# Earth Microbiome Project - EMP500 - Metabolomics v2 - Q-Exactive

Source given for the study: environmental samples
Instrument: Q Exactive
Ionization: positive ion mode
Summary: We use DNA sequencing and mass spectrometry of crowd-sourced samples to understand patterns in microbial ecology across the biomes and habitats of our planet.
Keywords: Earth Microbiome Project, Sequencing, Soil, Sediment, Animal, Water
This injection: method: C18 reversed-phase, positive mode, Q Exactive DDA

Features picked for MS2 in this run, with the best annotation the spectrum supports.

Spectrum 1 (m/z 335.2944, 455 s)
95.0856;1000 "C7H11+" / 81.0700;973 "C6H9+" / 67.0547;640 "C5H7+" / 335.2943;576 "C22H39O2+ precursor" / 109.1014;419 "C8H13+" / 123.1170;345 "C9H15+" / 69.0702;219 "C5H9+" / 83.0858;149 "C6H11+" / 97.1014;134 "C7H13+" / 121.1012;133
What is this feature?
Ion formula C22H39O2+; adduct and structure open.

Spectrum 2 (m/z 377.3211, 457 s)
377.3202;1000 "C28H41+ precursor" / 157.1013;524 "C12H13+" / 159.1169;424 "C12H15+" / 69.0702;184 "C5H9+" / 171.1167;101 "C13H15+" / 149.1325;81 "C11H17+" / 107.0855;62 "C8H11+" / 83.0856;61 "C6H11+" / 93.0700;54 "C7H9+" / 253.1960;53 "C19H25+ (loss of C9H16)"
Which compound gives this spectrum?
Ion formula C28H41+; adduct and structure open.
Structure candidates for C28H44O2 [M+H-2H2O]+, most likely first: CC1=C(C=CC2=CCCC3(C)C2CCC3C(C)C=CC(C)C(C)C)CC(O)CC1O: 0.06; CC(C)C(C)C=CC(C)C1CCC2C3=C(CCC21C)C1(C)CCC(O)CC1(O)C=C3 (in silico): 0.05; none of these: 0.89

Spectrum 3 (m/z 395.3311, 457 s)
69.0702;1000 "C5H9+" / 395.3300;307 "C28H43O+ precursor" / 83.0856;276 "C6H11+" / 57.0704;200 "C4H9+" / 81.0700;138 "C6H9+" / 377.3183;135 / 311.2358;132 / 251.1791;128 "C19H23+ (loss of C9H20O)" / 213.1639;110 "C16H21+ (loss of C12H22O)" / 125.1325;107 "C9H17+"
Annotation?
Ion formula C28H43O+; adduct and structure open. Likely class: Steroids and steroid derivatives.

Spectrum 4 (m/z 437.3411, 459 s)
201.1635;1000 "C15H21+" / 419.2942;907 / 159.1166;682 "C12H15+" / 203.1800;665 "C15H23+" / 95.0854;658 "C7H11+" / 233.1527;612 "C15H21O2+" / 119.0854;569 "C9H11+" / 121.1012;528 / 187.1480;450 "C14H19+" / 189.1639;422 "C14H21+"
What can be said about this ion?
Ion formula C30H45O2+; adduct and structure open.

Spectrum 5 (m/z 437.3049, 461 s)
95.0856;1000 "C7H11+" / 201.1635;787 "C15H21+" / 203.1796;712 "C15H23+" / 419.2953;706 "C29H39O2+ (loss of H2O)" / 119.0855;686 "C9H11+" / 121.1009;665 / 177.1627;629 / 109.1009;599 "C8H13+" / 285.1845;583 "C19H25O2+ (loss of C10H16O)" / 161.1320;582 "C12H17+"
Identity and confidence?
Ion formula C29H41O3+; adduct and structure open.

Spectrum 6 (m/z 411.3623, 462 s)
163.1481;1000 "C12H19+" / 411.3633;983 "C29H47O+ precursor" / 95.0856;755 "C7H11+" / 203.1794;572 "C15H23+" / 149.1327;562 "C11H17+" / 121.1013;512 / 107.0856;510 "C8H11+" / 177.1639;446 "C13H21+" / 109.1014;420 "C8H13+" / 189.1639;382 "C14H21+"
Identity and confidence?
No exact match. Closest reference: Katonic acid methyl ester, COC(=O)C1(C)CCC2(C)CCC3(C)C(=CCC4C5(C)CCC(O)C(C)(C)C5CCC43C)C2C1 ([M+H-H2O]+ 453.3727), shifted by -42.0106 (-C2H2O). That gives C29H47O+. Treat the relationship as a lead only.

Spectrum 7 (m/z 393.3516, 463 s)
393.3509;1000 "C29H45+ precursor" / 159.1168;737 "C12H15+" / 187.1479;430 "C14H19+" / 95.0855;395 "C7H11+" / 149.1329;300 "C11H17+" / 145.1015;262 "C11H13+" / 109.1011;251 "C8H13+" / 203.1789;243 "C15H23+ (loss of C14H22)" / 163.1481;215 "C12H19+" / 119.0855;211 "C9H11+"
Which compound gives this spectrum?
Ion formula probably C29H45+.

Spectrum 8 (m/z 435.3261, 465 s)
435.3261;1000 "C30H43O2+ precursor" / 175.1482;330 "C13H19+" / 177.1637;310 "C13H21+" / 299.1979;302 / 121.1010;249 / 133.1014;247 "C10H13+" / 107.0857;244 "C8H11+" / 95.0857;233 "C7H11+" / 201.1644;231 "C15H21+" / 163.1480;218 "C12H19+"
Identity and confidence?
Ion formula C30H43O2+; adduct and structure open.

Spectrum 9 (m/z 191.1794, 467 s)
191.1794;1000 "C14H23+ precursor" / 121.1012;486 / 95.0855;421 "C7H11+ (loss of C7H12)" / 135.1169;389 "C10H15+ (loss of C4H8)" / 107.0856;215 "C8H11+ (loss of C6H12)" / 109.1012;206 "C8H13+ (loss of C6H10)" / 93.0699;145 "C7H9+ (loss of C7H14)" / 69.0702;128 "C5H9+ (loss of C9H14)" / 149.1327;106 "C11H17+ (loss of C3H6)" / 97.1013;67 "C7H13+ (loss of C7H10)"
Best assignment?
Ion formula C14H23+; adduct and structure open.

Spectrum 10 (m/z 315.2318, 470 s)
315.2318;1000 "C21H31O2+ precursor" / 69.0702;529 "C5H9+" / 149.1325;234 "C11H17+ (loss of C10H14O2)" / 107.0855;154 "C8H11+" / 93.0699;143 "C7H9+" / 83.0857;122 "C6H11+" / 57.0704;107 "C4H9+" / 95.0855;94 "C7H11+" / 121.1012;93 / 81.0700;90 "C6H9+"
Annotation?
Ion formula C21H31O2+; adduct and structure open.

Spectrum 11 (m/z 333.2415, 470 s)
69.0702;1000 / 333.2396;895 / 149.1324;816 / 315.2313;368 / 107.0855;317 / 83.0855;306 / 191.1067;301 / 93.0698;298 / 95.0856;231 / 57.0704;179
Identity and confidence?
Not annotated.

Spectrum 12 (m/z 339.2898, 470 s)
339.2896;1000 "C21H39O3+ precursor" / 69.0702;583 "C5H9+" / 83.0856;511 "C6H11+" / 95.0855;418 "C7H11+" / 81.0701;368 "C6H9+" / 97.1011;354 "C7H13+" / 135.1167;255 "C10H15+" / 55.0548;216 "C4H7+" / 67.0546;213 "C5H7+" / 121.1013;213
What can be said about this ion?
C21H39O3+; most likely C21H40O4 as [M+H-H2O]+. No structure assigned.

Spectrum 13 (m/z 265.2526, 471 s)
265.2525;1000 "C18H33O+ precursor" / 69.0702;640 "C5H9+ (loss of C13H24O)" / 83.0856;628 "C6H11+ (loss of C12H22O)" / 97.1012;592 "C7H13+ (loss of C11H20O)" / 95.0855;483 "C7H11+ (loss of C11H22O)" / 81.0700;421 "C6H9+ (loss of C12H24O)" / 135.1168;389 "C10H15+ (loss of C8H18O)" / 247.2420;369 "C18H31+ (loss of H2O)" / 121.1011;305 / 109.1012;302 "C8H13+ (loss of C10H20O)"
What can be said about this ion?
Ion formula C18H33O+; adduct and structure open.

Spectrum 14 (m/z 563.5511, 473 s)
282.2792;1000 "C18H36NO+" / 265.2531;227 "C18H33O+" / 69.0702;193 "C5H9+" / 97.1010;190 "C7H13+" / 121.1013;185 / 95.0855;171 "C7H11+" / 83.0858;170 "C6H11+" / 135.1163;164 "C10H15+" / 247.2429;158 "C18H31+" / 111.1169;133 "C8H15+"
What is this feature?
Ion formula C36H71N2O2+; adduct and structure open.

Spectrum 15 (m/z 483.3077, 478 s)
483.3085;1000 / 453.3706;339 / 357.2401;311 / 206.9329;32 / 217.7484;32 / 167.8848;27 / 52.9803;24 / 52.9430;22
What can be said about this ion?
No annotation.

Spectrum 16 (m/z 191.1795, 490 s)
191.1794;1000 "C14H23+ precursor" / 121.1012;411 / 95.0856;386 "C7H11+ (loss of C7H12)" / 135.1168;327 "C10H15+ (loss of C4H8)" / 107.0855;235 "C8H11+ (loss of C6H12)" / 109.1012;164 "C8H13+ (loss of C6H10)" / 93.0700;118 "C7H9+ (loss of C7H14)" / 69.0702;117 "C5H9+ (loss of C9H14)" / 149.1325;79 "C11H17+ (loss of C3H6)" / 83.0857;70 "C6H11+ (loss of C8H12)"
Best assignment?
Ion formula C14H23+; adduct and structure open.

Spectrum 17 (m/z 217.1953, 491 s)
217.1953;1000 "C16H25+ precursor" / 161.1326;357 "C12H17+ (loss of C4H8)" / 80.9480;322 / 109.1013;270 "C8H13+ (loss of C8H12)" / 147.1170;267 "C11H15+ (loss of C5H10)" / 95.0856;237 "C7H11+ (loss of C9H14)" / 107.0856;203 "C8H11+ (loss of C8H14)" / 121.1013;175 / 119.0856;161 "C9H11+ (loss of C7H14)" / 105.0700;144 "C8H9+ (loss of C8H16)"
Which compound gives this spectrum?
Ion formula C16H25+; adduct and structure open.

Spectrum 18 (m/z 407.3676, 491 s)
407.3671;1000 "C30H47+ precursor" / 149.1326;252 "C11H17+" / 163.1482;222 "C12H19+" / 95.0856;202 "C7H11+" / 109.1012;186 "C8H13+" / 159.1165;174 "C12H15+" / 81.0700;148 "C6H9+" / 121.1010;148 / 177.1640;145 "C13H21+" / 187.1482;143 "C14H19+"
Annotation?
Ion formula C30H47+; adduct and structure open.

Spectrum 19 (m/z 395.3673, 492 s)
163.1483;1000 "C12H19+" / 95.0856;840 "C7H11+" / 109.1012;835 "C8H13+" / 395.3641;822 "C29H47+ precursor" / 149.1324;688 "C11H17+" / 177.1641;685 "C13H21+" / 121.1012;608 / 203.1799;506 "C15H23+ (loss of C14H24)" / 81.0701;410 "C6H9+" / 161.1323;408 "C12H17+"
Identity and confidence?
Ion formula C29H47+; adduct and structure open.

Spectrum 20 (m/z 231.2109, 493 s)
231.2109;1000 "C17H27+ precursor" / 135.1169;307 "C10H15+ (loss of C7H12)" / 95.0856;302 "C7H11+ (loss of C10H16)" / 109.1010;269 "C8H13+ (loss of C9H14)" / 121.1010;250 / 161.1323;227 "C12H17+ (loss of C5H10)" / 123.1167;211 "C9H15+ (loss of C8H12)" / 107.0855;197 "C8H11+ (loss of C9H16)" / 175.1480;189 "C13H19+ (loss of C4H8)" / 149.1320;156 "C11H17+ (loss of C6H10)"
What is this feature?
Ion formula C17H27+; adduct and structure open.

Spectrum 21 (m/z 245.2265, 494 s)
245.2266;1000 "C18H29+ precursor" / 149.1326;544 "C11H17+ (loss of C7H12)" / 175.1477;294 "C13H19+ (loss of C5H10)" / 95.0856;290 "C7H11+ (loss of C11H18)" / 121.1013;260 / 109.1012;245 "C8H13+ (loss of C10H16)" / 123.1168;205 "C9H15+ (loss of C9H14)" / 137.1326;162 "C10H17+ (loss of C8H12)" / 107.0854;153 "C8H11+ (loss of C10H18)" / 189.1637;147 "C14H21+ (loss of C4H8)"
Best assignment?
Ion formula C18H29+; adduct and structure open.

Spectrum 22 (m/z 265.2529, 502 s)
265.2532;1000 "C18H33O+ precursor" / 69.0703;877 "C5H9+ (loss of C13H24O)" / 83.0857;816 "C6H11+ (loss of C12H22O)" / 95.0856;719 "C7H11+ (loss of C11H22O)" / 97.1013;675 "C7H13+ (loss of C11H20O)" / 247.2417;633 "C18H31+ (loss of H2O)" / 81.0700;610 "C6H9+ (loss of C12H24O)" / 135.1168;477 "C10H15+ (loss of C8H18O)" / 109.1014;417 "C8H13+ (loss of C10H20O)" / 121.1013;410
Which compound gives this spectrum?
FA 18:1, C18H34O2, [M+H-H2O]+ (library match).

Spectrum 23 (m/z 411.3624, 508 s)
411.3625;1000 "C29H47O+ precursor" / 95.0856;924 "C7H11+" / 149.1324;254 "C11H17+" / 121.1013;238 / 109.1013;221 "C8H13+" / 177.1639;216 "C13H21+" / 135.1165;190 "C10H15+" / 107.0857;179 "C8H11+" / 191.1798;177 "C14H23+" / 81.0702;176 "C6H9+"
Identity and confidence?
Ion formula C29H47O+; adduct and structure open.

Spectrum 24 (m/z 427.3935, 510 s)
95.0856;1000 "C7H11+" / 109.1012;769 "C8H13+" / 149.1326;652 "C11H17+" / 191.1797;651 "C14H23+" / 107.0855;561 "C8H11+" / 135.1169;518 "C10H15+" / 121.1013;490 / 163.1482;481 "C12H19+" / 81.0702;432 "C6H9+" / 123.1168;431 "C9H15+"
Best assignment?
C30H51O+; most likely C30H50O as [M+H]+. No structure assigned.
Structure candidates for C30H50O [M+H]+, most likely first: Friedelin, CC1C(=O)CCC2C1(C)CCC1C2(C)CCC2(C)C3CC(C)(C)CCC3(C)CCC12C: 0.48; Germanicol, CC1(C)C=C2C3CCC4C5(C)CCC(O)C(C)(C)C5CCC4(C)C3(C)CCC2(C)CC1: 0.08; CC1C(=O)CCC2C1(C)CCC1(C)C3(C)CCC4(C)CCC(C)(C)CC4C3CCC21C: 0.05; CC1CC(C)(C)CC2C1CCC1(C)C3CCC4(C)C(C)C(=O)CCC4C3(C)CCC21C: 0.03; none of these: 0.36

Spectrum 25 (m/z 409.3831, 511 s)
409.3837;1000 "C30H49+ precursor" / 95.0856;835 "C7H11+" / 109.1013;818 "C8H13+" / 191.1794;549 "C14H23+" / 81.0700;501 "C6H9+" / 149.1328;499 "C11H17+" / 123.1170;475 "C9H15+" / 107.0857;374 "C8H11+" / 203.1798;311 "C15H23+" / 121.1009;302
What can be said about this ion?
Ion formula C30H49+; adduct and structure open.

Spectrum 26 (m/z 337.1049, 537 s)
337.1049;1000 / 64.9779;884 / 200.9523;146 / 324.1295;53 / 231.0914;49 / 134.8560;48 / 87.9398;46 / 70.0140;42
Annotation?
Unassigned.

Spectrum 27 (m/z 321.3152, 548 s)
321.3152;1000 "C22H41O+ precursor" / 83.0857;581 "C6H11+" / 69.0702;492 "C5H9+" / 97.1012;431 "C7H13+" / 81.0701;402 "C6H9+" / 95.0856;401 "C7H11+" / 184.8888;344 / 303.3048;293 "C22H39+ (loss of H2O)" / 109.1014;292 "C8H13+" / 57.0704;264 "C4H9+"
Best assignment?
Ion formula C22H41O+; adduct and structure open.

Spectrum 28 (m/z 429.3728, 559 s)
429.3721;1000 "C29H49O2+ precursor" / 81.0702;171 "C6H9+" / 95.0857;143 "C7H11+" / 411.3596;132 / 175.1122;97 "C12H15O+" / 71.0859;89 "C5H11+" / 119.0855;84 "C9H11+" / 149.1327;83 "C11H17+" / 109.1008;80 "C8H13+" / 269.7963;71
Best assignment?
C29H49O2+; most likely C29H48O2 as [M+H]+. No structure assigned.
Structure candidates for C29H48O2 [M+H]+, most likely first: CCC(CCC(C)C1CCC2C3C(=O)C=C4CC(O)CCC4(C)C3CCC12C)C(C)C: 0.38; 6alpha-hydroxystigmast-4-en-3-one, CCC(CCC(C)C1CCC2C3CC(O)C4=CC(=O)CCC4(C)C3CCC12C)C(C)C: 0.22; CCC(CCC(C)C1CCC2C3C(C=O)=C4CC(O)CCC4(C)C3CCC12C)C(C)C: 0.08; CC(C)C(C)CCCC(C)C1CCC2C3CC=C4CC(=O)C(O)CC4(C)C3CCC12C: 0.04; none of these: 0.28

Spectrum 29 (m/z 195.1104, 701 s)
195.1103;1000 "C8H16N2NaO2+ precursor" / 108.0058;146 "C3H3NNaO2+ (loss of C5H13N)" / 110.0941;133 "C5H13NNa+ (loss of C3H3NO2)" / 182.9685;58 / 95.9856;51
Best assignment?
C8H16N2NaO2+; most likely C8H16N2O2 as [M+Na]+. No structure assigned. Likely class: Carboxylic acids and derivatives.

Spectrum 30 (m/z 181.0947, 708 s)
181.0947;1000 "C7H14N2NaO2+ precursor" / 108.0056;141 "C3H3NNaO2+ (loss of C4H11N)" / 96.0784;117 "C4H11NNa+ (loss of C3H3NO2)" / 116.9721;24 / 83.0605;20 "C4H7N2+ (loss of C3H7NaO2)" / 140.0685;9 "C5H11NNaO2+ (loss of C2H3N)" / 121.0732;7 "C5H10N2Na+ (loss of C2H4O2)" / 113.0132;7 / 139.9876;6 / 64.0160;6 "C2H3NNa+ (loss of C5H11NO2)"
Annotation?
C7H14N2NaO2+; most likely C7H14N2O2 as [M+Na]+. No structure assigned.
Structure candidates for C7H14N2O2 [M+Na]+, most likely first: N-(diethylcarbamoyl)acetamide, CCN(CC)C(=O)NC(C)=O: 0.28; none of these: 0.72

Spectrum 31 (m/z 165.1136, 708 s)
148.0869;1000 "C8H10N3+ (loss of NH3)" / 107.0604;835 "C6H7N2+ (loss of C2H6N2)" / 165.1136;827 "C8H13N4+ precursor" / 83.0605;595 "C4H7N2+ (loss of C4H6N2)" / 124.0869;480 "C6H10N3+ (loss of C2H3N)" / 59.0609;99 "C2H7N2+ (loss of C6H6N2)" / 66.0342;70 "C4H4N+ (loss of C4H9N3)"
What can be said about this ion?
Ion formula C8H13N4+; adduct and structure open.

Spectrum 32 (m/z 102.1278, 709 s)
102.1278;1000 "C6H16N+ precursor" / 60.0812;152 "C3H10N+ (loss of C3H6)" / 74.0967;104 "C4H12N+ (loss of C2H4)" / 58.0656;43 "C3H8N+ (loss of C3H8)" / 59.0608;33 / 60.0642;33 / 57.0704;30 "C4H9+ (loss of C2H7N)" / 72.0811;15 "C4H10N+ (loss of C2H6)" / 60.0581;10 / 60.0449;6
Annotation?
Ion formula C6H16N+; adduct and structure open.

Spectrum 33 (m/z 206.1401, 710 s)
165.1135;1000 "C8H13N4+ (loss of C2H3N)" / 124.0870;905 "C6H10N3+ (loss of C4H6N2)" / 148.0869;606 "C8H10N3+ (loss of C2H6N2)" / 83.0605;506 "C4H7N2+ (loss of C6H9N3)" / 107.0604;319 "C6H7N2+ (loss of C4H9N3)" / 206.1399;172 "C10H16N5+ precursor" / 189.1133;116 "C10H13N4+ (loss of NH3)" / 58.0656;68 "C3H8N+ (loss of C7H8N4)" / 66.0342;32 / 59.0608;23
Which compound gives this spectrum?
Ion formula C10H16N5+; adduct and structure open.
